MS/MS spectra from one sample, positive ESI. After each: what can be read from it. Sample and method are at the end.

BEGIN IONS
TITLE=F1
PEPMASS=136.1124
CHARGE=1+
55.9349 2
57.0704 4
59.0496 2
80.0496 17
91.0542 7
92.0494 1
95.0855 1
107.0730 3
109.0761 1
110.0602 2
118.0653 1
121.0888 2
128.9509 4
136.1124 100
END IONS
The ion is C9H14N+. tR 0.5 min.
Peak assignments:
  57.0704 C4H9+
  80.0496 C5H6N+
  91.0542 C7H7+
  92.0494 C6H6N+
  95.0855 C7H11+
  107.0730 C7H9N+•
  121.0888 C8H11N+•
  136.1124 precursor

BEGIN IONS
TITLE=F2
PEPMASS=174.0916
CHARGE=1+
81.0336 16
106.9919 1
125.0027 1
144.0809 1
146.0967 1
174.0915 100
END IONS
The ion is C11H12NO+. tR 0.6 min.
Peak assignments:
  81.0336 C5H5O+
  144.0809 C10H10N+
  174.0915 precursor

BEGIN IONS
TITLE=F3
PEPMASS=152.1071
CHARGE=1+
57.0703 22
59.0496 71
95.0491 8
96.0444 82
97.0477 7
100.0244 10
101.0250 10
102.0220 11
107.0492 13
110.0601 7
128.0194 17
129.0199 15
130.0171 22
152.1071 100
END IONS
The ion is C9H14NO+. tR 0.6 min.
Peak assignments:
  57.0703 C4H9+
  59.0496 C3H7O+
  95.0491 C6H7O+
  96.0444 C5H6NO+
  107.0492 C7H7O+
  110.0601 C6H8NO+
  152.1071 precursor

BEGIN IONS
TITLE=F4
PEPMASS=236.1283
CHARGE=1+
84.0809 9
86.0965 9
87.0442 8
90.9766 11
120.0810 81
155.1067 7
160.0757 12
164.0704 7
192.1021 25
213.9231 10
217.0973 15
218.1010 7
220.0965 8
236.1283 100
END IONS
Likely formula C13H17NO3 ([M+H]+, ion C13H18NO3+). tR 0.6 min.
Candidates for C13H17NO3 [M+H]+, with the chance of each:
  Phe-C4:0, CCCC(=O)NC(Cc1ccccc1)C(=O)O: 25%
  2-(2-methylpropanoylamino)-3-phenylpropanoic acid, CC(C)C(=O)NC(Cc1ccccc1)C(=O)O: 11%
  other: 64%
Peak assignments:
  84.0809 C5H10N+
  86.0965 C5H12N+
  87.0442 C4H7O2+
  120.0810 C8H10N+
  155.1067 C9H15O2+
  160.0757 C10H10NO+
  164.0704 C9H10NO2+
  192.1021 C11H14NO2+
  220.0965 C12H14NO3+
  236.1283 precursor

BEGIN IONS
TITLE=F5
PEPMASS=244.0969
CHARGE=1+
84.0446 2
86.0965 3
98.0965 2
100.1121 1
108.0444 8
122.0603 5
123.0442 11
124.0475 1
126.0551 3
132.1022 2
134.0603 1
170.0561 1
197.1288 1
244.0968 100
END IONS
Likely formula C14H13NO3 ([M+H]+, ion C14H14NO3+). tR 0.7 min.
Peak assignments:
  84.0446 C4H6NO+
  108.0444 C6H6NO+
  122.0603 C7H8NO+
  123.0442 C7H7O2+
  126.0551 C6H8NO2+
  134.0603 C8H8NO+
  244.0968 precursor

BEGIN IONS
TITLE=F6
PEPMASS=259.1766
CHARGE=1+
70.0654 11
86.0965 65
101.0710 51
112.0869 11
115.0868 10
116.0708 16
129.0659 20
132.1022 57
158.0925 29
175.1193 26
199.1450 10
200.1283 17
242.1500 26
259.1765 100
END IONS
Likely formula C11H22N4O3 ([M+H]+, ion C11H23N4O3+). Likely class: Carboxylic acids and derivatives. tR 0.8 min.
Peak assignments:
  70.0654 C4H8N+
  86.0965 C5H12N+
  101.0710 C4H9N2O+
  112.0869 C5H10N3+
  115.0868 C5H11N2O+
  116.0708 C5H10NO2+
  129.0659 C5H9N2O2+
  132.1022 C6H14NO2+
  158.0925 C6H12N3O2+
  175.1193 C6H15N4O2+
  199.1450 C10H19N2O2+
  200.1283 C10H18NO3+
  242.1500 C11H20N3O3+
  259.1765 precursor

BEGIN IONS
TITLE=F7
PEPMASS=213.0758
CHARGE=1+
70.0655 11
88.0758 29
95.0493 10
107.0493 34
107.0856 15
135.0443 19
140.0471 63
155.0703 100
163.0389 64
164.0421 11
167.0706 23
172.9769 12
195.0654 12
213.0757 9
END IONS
Best formula C10H12O5 as [M+H]+; not identified further. tR 2.0 min.
Peak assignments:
  95.0493 C6H7O+
  107.0493 C7H7O+
  107.0856 C8H11+
  135.0443 C8H7O2+
  140.0471 C7H8O3+•
  155.0703 C8H11O3+
  163.0389 C9H7O3+
  167.0706 C9H11O3+
  195.0654 C10H11O4+
  213.0757 precursor

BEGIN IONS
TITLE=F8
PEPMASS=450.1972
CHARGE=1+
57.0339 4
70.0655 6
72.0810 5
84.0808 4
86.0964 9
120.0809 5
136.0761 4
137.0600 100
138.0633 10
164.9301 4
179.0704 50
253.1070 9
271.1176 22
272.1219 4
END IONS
Likely formula C19H28O11 ([M+NH4]+, ion C19H32NO11+). tR 2.3 min.
Peak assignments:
  57.0339 C3H5O+
  137.0600 C8H9O2+
  179.0704 C10H11O3+
  253.1070 C13H17O5+
  271.1176 C13H19O6+

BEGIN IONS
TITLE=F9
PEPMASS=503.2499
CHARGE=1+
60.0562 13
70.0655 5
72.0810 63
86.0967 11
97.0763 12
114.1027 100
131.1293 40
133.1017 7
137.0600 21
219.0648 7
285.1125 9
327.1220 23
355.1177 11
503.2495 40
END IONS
Likely formula C25H34N4O7 ([M+H]+, ion C25H35N4O7+). tR 2.9 min.
Peak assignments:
  70.0655 C4H8N+
  72.0810 C4H10N+
  86.0967 C5H12N+
  97.0763 C5H9N2+
  114.1027 C5H12N3+
  131.1293 C5H15N4+
  133.1017 C10H13+
  137.0600 C8H9O2+
  219.0648 C12H11O4+
  285.1125 C17H17O4+
  355.1177 C20H19O6+
  503.2495 precursor

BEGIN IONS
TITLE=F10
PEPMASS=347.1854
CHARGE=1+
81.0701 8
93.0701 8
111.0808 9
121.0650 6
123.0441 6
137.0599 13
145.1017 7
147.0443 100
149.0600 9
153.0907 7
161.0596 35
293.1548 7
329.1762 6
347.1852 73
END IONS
The ion is C20H27O5+. tR 3.0 min.
Peak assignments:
  81.0701 C6H9+
  93.0701 C7H9+
  111.0808 C7H11O+
  121.0650 C8H9O+
  123.0441 C7H7O2+
  137.0599 C8H9O2+
  145.1017 C11H13+
  147.0443 C9H7O2+
  149.0600 C9H9O2+
  153.0907 C9H13O2+
  161.0596 C10H9O2+
  293.1548 C20H21O2+
  347.1852 precursor

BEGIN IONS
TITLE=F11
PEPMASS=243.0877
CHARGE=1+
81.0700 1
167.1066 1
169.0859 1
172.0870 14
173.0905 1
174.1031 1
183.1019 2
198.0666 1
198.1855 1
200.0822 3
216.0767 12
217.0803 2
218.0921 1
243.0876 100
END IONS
C12H10N4O2, seen as [M+H]+. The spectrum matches lumichrome, Cc1cc2nc3nc(O)nc(O)c3nc2cc1C (MSI level 2). Compound class: Organoheterocyclic compounds / Pteridines and derivatives. tR 3.0 min.
Peak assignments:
  172.0870 C10H10N3+
  198.0666 C11H8N3O+
  200.0822 C11H10N3O+
  216.0767 C11H10N3O2+
  243.0876 precursor

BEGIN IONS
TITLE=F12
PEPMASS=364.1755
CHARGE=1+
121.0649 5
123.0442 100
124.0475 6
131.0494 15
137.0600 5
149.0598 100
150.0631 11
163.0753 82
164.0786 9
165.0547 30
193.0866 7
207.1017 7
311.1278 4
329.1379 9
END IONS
Likely formula C19H22O6 ([M+NH4]+, ion C19H26NO6+). Likely class: Diarylheptanoids. tR 3.0 min.
Candidates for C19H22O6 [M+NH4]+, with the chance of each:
  Hirsutanonol, O=C(CCc1ccc(O)c(O)c1)CC(O)CCc1ccc(O)c(O)c1: 42%
  1,7-bis(3,4-dihydroxyphenyl)-6-hydroxyheptan-3-one, O=C(CCc1ccc(O)c(O)c1)CCC(O)Cc1ccc(O)c(O)c1: 28%
  other: 30%
Peak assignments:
  121.0649 C8H9O+
  123.0442 C7H7O2+
  131.0494 C9H7O+
  137.0600 C8H9O2+
  149.0598 C9H9O2+
  163.0753 C10H11O2+
  165.0547 C9H9O3+
  193.0866 C11H13O3+
  207.1017 C12H15O3+
  311.1278 C19H19O4+
  329.1379 C19H21O5+

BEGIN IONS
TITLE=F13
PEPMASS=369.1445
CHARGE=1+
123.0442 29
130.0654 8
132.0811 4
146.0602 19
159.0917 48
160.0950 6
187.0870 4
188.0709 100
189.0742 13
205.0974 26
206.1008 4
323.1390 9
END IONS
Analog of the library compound (O=C(CCc1ccccc1)NC(Cc1c[nH]c2ccccc12)C(=O)O); mass difference +31.9898, +O2. Likely C20H20N2O5, observed as [M+H]+. Probably two more oxygens; the site is not known. The scaffold is a hypothesis. tR 3.3 min.
Peak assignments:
  123.0442 C7H7O2+
  130.0654 C9H8N+
  132.0811 C9H10N+
  146.0602 C9H8NO+
  159.0917 C10H11N2+
  187.0870 C11H11N2O+
  188.0709 C11H10NO2+
  205.0974 C11H13N2O2+
  323.1390 C19H19N2O3+

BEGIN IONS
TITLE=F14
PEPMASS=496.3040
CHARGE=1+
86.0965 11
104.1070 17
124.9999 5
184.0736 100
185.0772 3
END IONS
Lipid PC 15:0 (C23H46NO8P, [M+H]+); chains and positions are not fixed. tR 3.4 min.
Peak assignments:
  86.0965 C5H12N+
  104.1070 C5H14NO+
  124.9999 C2H6O4P+
  184.0736 C5H15NO4P+

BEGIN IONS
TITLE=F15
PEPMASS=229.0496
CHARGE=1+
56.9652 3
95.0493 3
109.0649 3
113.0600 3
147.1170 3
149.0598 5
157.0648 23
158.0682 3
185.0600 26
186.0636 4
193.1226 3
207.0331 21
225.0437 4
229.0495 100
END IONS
The ion is C13H9O4+. tR 3.4 min.
Candidates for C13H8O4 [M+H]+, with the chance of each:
  Urolithin, O=c1oc2cc(O)ccc2c2ccc(O)cc12: 26%
  other: 74%
Peak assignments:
  157.0648 C11H9O+
  185.0600 C12H9O2+
  229.0495 precursor

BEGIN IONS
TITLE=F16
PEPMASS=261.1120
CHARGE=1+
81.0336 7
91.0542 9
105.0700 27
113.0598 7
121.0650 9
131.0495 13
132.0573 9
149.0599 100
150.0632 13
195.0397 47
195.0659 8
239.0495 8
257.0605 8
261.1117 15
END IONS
The ion is C15H17O4+. tR 3.5 min.
Peak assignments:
  81.0336 C5H5O+
  91.0542 C7H7+
  105.0700 C8H9+
  113.0598 C6H9O2+
  121.0650 C8H9O+
  131.0495 C9H7O+
  149.0599 C9H9O2+
  195.0659 C10H11O4+
  261.1117 precursor

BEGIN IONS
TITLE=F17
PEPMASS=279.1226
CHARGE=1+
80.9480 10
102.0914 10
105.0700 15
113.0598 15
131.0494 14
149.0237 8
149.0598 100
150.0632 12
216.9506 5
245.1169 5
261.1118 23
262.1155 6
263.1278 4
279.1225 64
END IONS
The ion is C15H19O5+. tR 3.5 min.
Peak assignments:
  105.0700 C8H9+
  113.0598 C6H9O2+
  131.0494 C9H7O+
  149.0237 C8H5O3+
  149.0598 C9H9O2+
  261.1118 C15H17O4+
  279.1225 precursor

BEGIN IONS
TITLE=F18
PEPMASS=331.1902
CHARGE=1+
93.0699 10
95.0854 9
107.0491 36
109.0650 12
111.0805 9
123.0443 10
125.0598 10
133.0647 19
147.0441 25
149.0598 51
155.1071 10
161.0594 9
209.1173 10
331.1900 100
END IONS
The ion is C20H27O4+. tR 3.5 min.
Peak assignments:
  93.0699 C7H9+
  95.0854 C7H11+
  107.0491 C7H7O+
  109.0650 C7H9O+
  111.0805 C7H11O+
  123.0443 C7H7O2+
  125.0598 C7H9O2+
  133.0647 C9H9O+
  147.0441 C9H7O2+
  149.0598 C9H9O2+
  155.1071 C9H15O2+
  161.0594 C10H9O2+
  209.1173 C12H17O3+
  331.1900 precursor

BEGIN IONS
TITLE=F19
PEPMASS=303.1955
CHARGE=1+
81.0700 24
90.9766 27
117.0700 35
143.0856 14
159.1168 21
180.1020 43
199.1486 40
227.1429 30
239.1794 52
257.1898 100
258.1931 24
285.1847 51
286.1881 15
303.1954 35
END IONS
The ion is C19H27O3+. tR 3.5 min.
Peak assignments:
  81.0700 C6H9+
  117.0700 C9H9+
  143.0856 C11H11+
  159.1168 C12H15+
  199.1486 C15H19+
  227.1429 C16H19O+
  239.1794 C18H23+
  257.1898 C18H25O+
  285.1847 C19H25O2+
  303.1954 precursor

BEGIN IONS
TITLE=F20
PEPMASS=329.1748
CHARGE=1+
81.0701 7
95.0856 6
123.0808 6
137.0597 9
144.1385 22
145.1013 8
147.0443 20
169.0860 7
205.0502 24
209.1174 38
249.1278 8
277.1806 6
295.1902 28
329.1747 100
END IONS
The ion is C20H25O4+. tR 3.6 min.
Candidates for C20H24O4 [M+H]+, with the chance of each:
  Crocetin, CC(C=CC=C(C)C(=O)O)=CC=CC=C(C)C=CC=C(C)C(=O)O: 41%
  other: 59%
Peak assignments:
  81.0701 C6H9+
  95.0856 C7H11+
  123.0808 C8H11O+
  137.0597 C8H9O2+
  145.1013 C11H13+
  147.0443 C9H7O2+
  169.0860 C9H13O3+
  205.0502 C11H9O4+
  209.1174 C12H17O3+
  249.1278 C18H17O+
  329.1747 precursor

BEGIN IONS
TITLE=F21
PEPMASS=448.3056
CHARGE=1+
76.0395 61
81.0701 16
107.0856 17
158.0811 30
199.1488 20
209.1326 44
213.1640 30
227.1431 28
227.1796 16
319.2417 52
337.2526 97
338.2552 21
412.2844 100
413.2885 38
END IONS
The ion is C26H42NO5+. Likely class: Steroids and steroid derivatives. tR 3.9 min.
Peak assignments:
  76.0395 C2H6NO2+
  81.0701 C6H9+
  107.0856 C8H11+
  158.0811 C7H12NO3+
  199.1488 C15H19+
  209.1326 C16H17+
  213.1640 C16H21+
  227.1431 C16H19O+
  227.1796 C17H23+
  319.2417 C24H31+
  337.2526 C24H33O+
  412.2844 C26H38NO3+

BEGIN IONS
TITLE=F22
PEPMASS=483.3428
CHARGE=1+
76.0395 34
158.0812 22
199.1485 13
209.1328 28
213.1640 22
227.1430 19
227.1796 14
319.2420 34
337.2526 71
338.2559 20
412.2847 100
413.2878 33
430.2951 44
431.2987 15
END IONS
Tentative: glycocholic acid (C26H43NO6, [M+NH4]+), CC(CCC(=O)NCC(=O)O)C1CCC2C3C(O)CC4CC(O)CCC4(C)C3CC(O)C12C, or a close isomer. (Steroids and steroid derivatives). tR 3.9 min.
Peak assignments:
  76.0395 C2H6NO2+
  158.0812 C7H12NO3+
  199.1485 C15H19+
  209.1328 C16H17+
  213.1640 C16H21+
  227.1430 C16H19O+
  227.1796 C17H23+
  319.2420 C24H31+
  337.2526 C24H33O+
  412.2847 C26H38NO3+
  430.2951 C26H40NO4+

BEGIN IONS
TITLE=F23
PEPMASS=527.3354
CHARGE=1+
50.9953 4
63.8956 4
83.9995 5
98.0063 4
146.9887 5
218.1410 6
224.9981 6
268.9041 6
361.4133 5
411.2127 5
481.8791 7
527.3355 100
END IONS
No confident match or formula. tR 4.0 min.

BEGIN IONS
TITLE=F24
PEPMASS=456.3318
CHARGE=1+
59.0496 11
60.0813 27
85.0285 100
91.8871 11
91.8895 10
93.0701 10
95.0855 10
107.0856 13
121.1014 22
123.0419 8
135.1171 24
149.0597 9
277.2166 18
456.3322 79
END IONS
CAR 18:2;O2, C25H45NO6, [M+H]+; acylcarnitine by its class-specific fragments. tR 4.4 min.
Peak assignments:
  59.0496 C3H7O+
  60.0813 C3H10N+
  85.0285 C4H5O2+
  93.0701 C7H9+
  95.0855 C7H11+
  107.0856 C8H11+
  121.1014 C9H13+
  135.1171 C10H15+
  149.0597 C9H9O2+
  277.2166 C18H29O2+
  456.3322 precursor

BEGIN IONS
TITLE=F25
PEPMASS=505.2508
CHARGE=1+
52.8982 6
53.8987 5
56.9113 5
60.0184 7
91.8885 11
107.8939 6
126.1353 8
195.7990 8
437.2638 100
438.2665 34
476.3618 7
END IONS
No annotation. tR 4.6 min.

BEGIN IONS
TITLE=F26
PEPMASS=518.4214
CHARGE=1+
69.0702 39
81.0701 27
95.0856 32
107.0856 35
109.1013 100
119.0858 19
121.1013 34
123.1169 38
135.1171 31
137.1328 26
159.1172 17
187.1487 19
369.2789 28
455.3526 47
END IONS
Likely formula C32H52O4 ([M+NH4]+, ion C32H56NO4+). tR 5.4 min.
Peak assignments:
  69.0702 C5H9+
  81.0701 C6H9+
  95.0856 C7H11+
  107.0856 C8H11+
  109.1013 C8H13+
  119.0858 C9H11+
  121.1013 C9H13+
  123.1169 C9H15+
  135.1171 C10H15+
  137.1328 C10H17+
  159.1172 C12H15+
  187.1487 C14H19+
  455.3526 C30H47O3+

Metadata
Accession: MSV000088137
